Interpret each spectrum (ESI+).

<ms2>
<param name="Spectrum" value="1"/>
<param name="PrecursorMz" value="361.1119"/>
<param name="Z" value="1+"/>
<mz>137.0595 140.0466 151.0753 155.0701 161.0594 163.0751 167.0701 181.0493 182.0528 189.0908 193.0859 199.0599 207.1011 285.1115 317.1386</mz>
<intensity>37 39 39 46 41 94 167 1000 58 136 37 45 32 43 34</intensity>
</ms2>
Ion C15H21O10+, likely [M+H]+ of C15H20O10; structure open. (p = 0.94). RT = 3.3 min.
Annotated peaks: 155.0701: C8H11O3+; 161.0594: C10H9O2+; 163.0751: C10H11O2+ loss of C5H10O8; 167.0701: C9H11O3+ loss of C6H10O7; 181.0493: C9H9O4+ loss of C6H12O6; 189.0908: C12H13O2+ loss of C3H8O8; 199.0599: C9H11O5+ loss of C6H10O5
Chance of each structure for C15H20O10 [M+H]+: 29% COc1cc(C(=O)OCC2OC(O)C(O)C(O)C2O)cc(OC)c1O; 3% Benzoic acid + 1O, 2MeO, O-Hex, COc1cc(C(=O)OC2OC(CO)C(O)C(O)C2O)cc(OC)c1O; 3% syringoylglucose, COc1cc(C(=O)C(=O)C(O)C(O)C(O)C(O)CO)cc(OC)c1O; 65% other

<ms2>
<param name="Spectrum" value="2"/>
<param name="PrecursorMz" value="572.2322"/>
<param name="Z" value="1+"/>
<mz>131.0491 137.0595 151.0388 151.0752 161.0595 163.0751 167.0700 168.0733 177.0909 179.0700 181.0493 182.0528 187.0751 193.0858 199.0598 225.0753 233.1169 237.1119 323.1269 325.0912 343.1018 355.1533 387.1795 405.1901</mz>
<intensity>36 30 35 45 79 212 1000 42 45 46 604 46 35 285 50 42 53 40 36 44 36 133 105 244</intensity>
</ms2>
Ion C26H38NO13+, likely [M+NH4]+ of C26H34O13; structure open. (p = 0.93). RT = 3.4 min.
Annotated peaks: 151.0752: C9H11O2+; 161.0595: C10H9O2+; 163.0751: C10H11O2+; 167.0700: C9H11O3+; 177.0909: C11H13O2+; 179.0700: C10H11O3+; 181.0493: C9H9O4+; 193.0858: C11H13O3+; 199.0598: C9H11O5+; 225.0753: C11H13O5+; 233.1169: C14H17O3+; 237.1119: C13H17O4+; 325.0912: C15H17O8+; 387.1795: C22H27O6+ loss of C4H11NO7; 405.1901: C22H29O7+ loss of C4H9NO6

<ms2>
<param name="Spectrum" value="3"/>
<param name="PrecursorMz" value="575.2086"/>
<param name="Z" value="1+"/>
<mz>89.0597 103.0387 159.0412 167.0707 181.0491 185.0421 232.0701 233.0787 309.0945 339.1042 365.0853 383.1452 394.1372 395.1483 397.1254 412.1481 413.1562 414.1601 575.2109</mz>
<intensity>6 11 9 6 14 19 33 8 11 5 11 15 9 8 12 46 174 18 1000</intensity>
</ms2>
Ion C27H36NaO12+, likely [M+Na]+ of C27H36O12; structure open. (p = 0.98). RT = 3.3 min.
Annotated peaks: 103.0387: C4H7O3+; 159.0412: C8H8NaO2+; 181.0491: C9H9O4+; 185.0421: C6H10NaO5+; 232.0701: C11H13NaO4+•; 233.0787: C11H14NaO4+; 309.0945: C13H18NaO7+; 365.0853: C17H17O9+; 383.1452: C20H24NaO6+ loss of C7H12O6; 397.1254: C20H22NaO7+ loss of C7H14O5; 412.1481: C21H25NaO7+•; 413.1562: C21H26NaO7+ loss of C6H10O5; 575.2109: C27H36NaO12+ (precursor)

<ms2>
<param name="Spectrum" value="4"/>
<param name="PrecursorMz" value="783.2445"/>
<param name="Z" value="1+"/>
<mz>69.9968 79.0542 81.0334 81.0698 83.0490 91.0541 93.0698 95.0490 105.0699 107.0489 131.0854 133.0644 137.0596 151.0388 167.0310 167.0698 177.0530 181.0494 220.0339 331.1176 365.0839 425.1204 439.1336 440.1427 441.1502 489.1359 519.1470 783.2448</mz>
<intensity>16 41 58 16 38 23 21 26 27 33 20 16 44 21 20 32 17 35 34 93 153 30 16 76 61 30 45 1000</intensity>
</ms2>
Ion C37H44NaO17+, likely [M+Na]+ of C37H44O17; structure open. (p = 0.93). RT = 4.0 min.
Annotated peaks: 79.0542: C6H7+; 81.0334: C5H5O+; 81.0698: C6H9+; 83.0490: C5H7O+; 91.0541: C7H7+; 93.0698: C7H9+; 95.0490: C6H7O+; 105.0699: C8H9+; 107.0489: C7H7O+; 131.0854: C10H11+; 133.0644: C9H9O+; 137.0596: C8H9O2+; 151.0388: C8H7O3+; 167.0310: C6H8NaO4+; 167.0698: C9H11O3+; 181.0494: C9H9O4+; 220.0339: C9H9NaO5+•; 331.1176: C18H19O6+; 365.0839: C15H18NaO9+; 425.1204: C21H22NaO8+; 440.1427: C22H25NaO8+•; 441.1502: C22H26NaO8+; 489.1359: C22H26NaO11+; 519.1470: C23H28NaO12+; 783.2448: C37H44NaO17+ (precursor)
Chance of each structure for C37H44O17 [M+Na]+: 18% COc1cc(C(=O)OCC2OC(Oc3c(OC)cc(C4OCC5C(c6cc(OC)c(O)c(OC)c6)OCC45)cc3OC)C(O)C(O)C2O)cc(OC)c1O (in silico); 82% other

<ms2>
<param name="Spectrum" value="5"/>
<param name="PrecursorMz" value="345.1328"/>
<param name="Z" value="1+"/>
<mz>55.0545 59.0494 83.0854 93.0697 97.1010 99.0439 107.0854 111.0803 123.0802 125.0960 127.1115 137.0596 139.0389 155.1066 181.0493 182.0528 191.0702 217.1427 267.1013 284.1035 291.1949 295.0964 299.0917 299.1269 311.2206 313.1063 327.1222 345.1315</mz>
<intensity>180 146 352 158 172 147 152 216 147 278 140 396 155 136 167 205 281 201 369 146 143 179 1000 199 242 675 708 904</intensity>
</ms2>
Ion C19H21O6+, likely [M+H]+ of C19H20O6; structure open. (p = 0.96). RT = 4.1 min.
Annotated peaks: 55.0545: C4H7+; 59.0494: C3H7O+; 83.0854: C6H11+; 93.0697: C7H9+; 97.1010: C7H13+; 99.0439: C5H7O2+; 107.0854: C8H11+; 111.0803: C7H11O+; 123.0802: C8H11O+; 125.0960: C8H13O+; 127.1115: C8H15O+; 137.0596: C8H9O2+; 139.0389: C7H7O3+; 155.1066: C9H15O2+ loss of C10H6O4; 181.0493: C9H9O4+ loss of C10H12O2; 191.0702: C11H11O3+ loss of C8H10O3; 267.1013: C17H15O3+ loss of C2H6O3; 284.1035: C17H16O4+•; 295.0964: C18H15O4+ loss of CH6O2; 299.0917: C17H15O5+ loss of C2H6O; 299.1269: C18H19O4+ loss of CH2O2; 313.1063: C18H17O5+ loss of CH4O; 327.1222: C19H19O5+ loss of H2O; 345.1315: C19H21O6+ (precursor)

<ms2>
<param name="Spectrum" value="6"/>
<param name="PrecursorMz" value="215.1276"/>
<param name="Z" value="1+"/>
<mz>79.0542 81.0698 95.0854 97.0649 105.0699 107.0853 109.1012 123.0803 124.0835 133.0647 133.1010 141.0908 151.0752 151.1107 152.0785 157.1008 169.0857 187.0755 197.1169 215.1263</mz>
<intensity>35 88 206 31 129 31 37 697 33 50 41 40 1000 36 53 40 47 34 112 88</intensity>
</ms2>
Composition C11H19O4+; not identified further. (p = 1.00). RT = 3.9 min.
Annotated peaks: 81.0698: C6H9+ loss of C5H10O4; 95.0854: C7H11+ loss of C4H8O4; 105.0699: C8H9+ loss of C3H10O4; 123.0803: C8H11O+ loss of C3H8O3; 133.0647: C9H9O+ loss of C2H10O3; 133.1010: C10H13+ loss of CH6O4; 141.0908: C8H13O2+ loss of C3H6O2; 151.0752: C9H11O2+ loss of C2H8O2; 169.0857: C9H13O3+ loss of C2H6O; 197.1169: C11H17O3+ loss of H2O; 215.1263: C11H19O4+ (precursor)

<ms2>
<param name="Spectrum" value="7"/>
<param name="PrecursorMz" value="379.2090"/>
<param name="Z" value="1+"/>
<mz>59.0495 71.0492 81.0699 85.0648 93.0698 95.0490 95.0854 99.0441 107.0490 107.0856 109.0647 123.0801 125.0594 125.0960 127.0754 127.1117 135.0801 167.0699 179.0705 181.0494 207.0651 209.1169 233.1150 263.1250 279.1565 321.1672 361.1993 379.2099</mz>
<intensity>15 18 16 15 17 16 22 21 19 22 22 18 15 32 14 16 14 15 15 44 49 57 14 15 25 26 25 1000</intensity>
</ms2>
Composition C19H32NaO6+; not identified further. Another ion of the same compound would help confirm this. (p = 0.92). RT = 3.9 min.
Annotated peaks: 59.0495: C3H7O+; 71.0492: C4H7O+; 81.0699: C6H9+; 85.0648: C5H9O+; 93.0698: C7H9+; 95.0490: C6H7O+; 95.0854: C7H11+; 99.0441: C5H7O2+; 107.0490: C7H7O+; 107.0856: C8H11+; 109.0647: C7H9O+; 123.0801: C8H11O+; 125.0594: C7H9O2+; 125.0960: C8H13O+; 127.0754: C7H11O2+; 127.1117: C8H15O+; 135.0801: C9H11O+; 167.0699: C9H11O3+; 179.0705: C10H11O3+; 181.0494: C9H9O4+ loss of C10H23NaO2; 207.0651: C11H11O4+ loss of C8H21NaO2; 209.1169: C12H17O3+ loss of C7H15NaO3; 233.1150: C12H18NaO3+ loss of C7H14O3; 263.1250: C13H20NaO4+ loss of C6H12O2; 279.1565: C14H24NaO4+ loss of C5H8O2; 321.1672: C16H26NaO5+ loss of C3H6O; 361.1993: C19H30NaO5+ loss of H2O; 379.2099: C19H32NaO6+ (precursor)

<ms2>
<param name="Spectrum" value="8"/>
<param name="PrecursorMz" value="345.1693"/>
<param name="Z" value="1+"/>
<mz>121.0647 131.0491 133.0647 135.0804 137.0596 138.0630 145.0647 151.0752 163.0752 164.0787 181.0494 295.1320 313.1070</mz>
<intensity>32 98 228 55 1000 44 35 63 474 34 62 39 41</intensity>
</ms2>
Ion C20H25O5+, likely [M+H]+ of C20H24O5; structure open. (p = 0.97). RT = 3.6 min.
Annotated peaks: 131.0491: C9H7O+; 133.0647: C9H9O+; 135.0804: C9H11O+; 137.0596: C8H9O2+; 151.0752: C9H11O2+ loss of C11H14O3; 163.0752: C10H11O2+ loss of C10H14O3; 181.0494: C9H9O4+ loss of C11H16O
Chance of each structure: 12% Secoisolariciresinol, COc1cc(CC(CO)C(CO)Cc2ccc(O)c(OC)c2)ccc1O as [M+H-H2O]+; 3% 3,4-Divanillyltetrahydrofuran, COc1cc(CC2COCC2Cc2ccc(O)c(OC)c2)ccc1O as [M+H]+; 85% other

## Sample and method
Source given for the study: built environment
MS platform: Q Exactive
Study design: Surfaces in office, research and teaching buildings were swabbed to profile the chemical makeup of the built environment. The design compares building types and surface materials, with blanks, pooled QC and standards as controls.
Extract: 50% ethanol
Method: C18 positive ESI Q Exactive Plus
Dataset: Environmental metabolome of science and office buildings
Keywords: built environment
Repository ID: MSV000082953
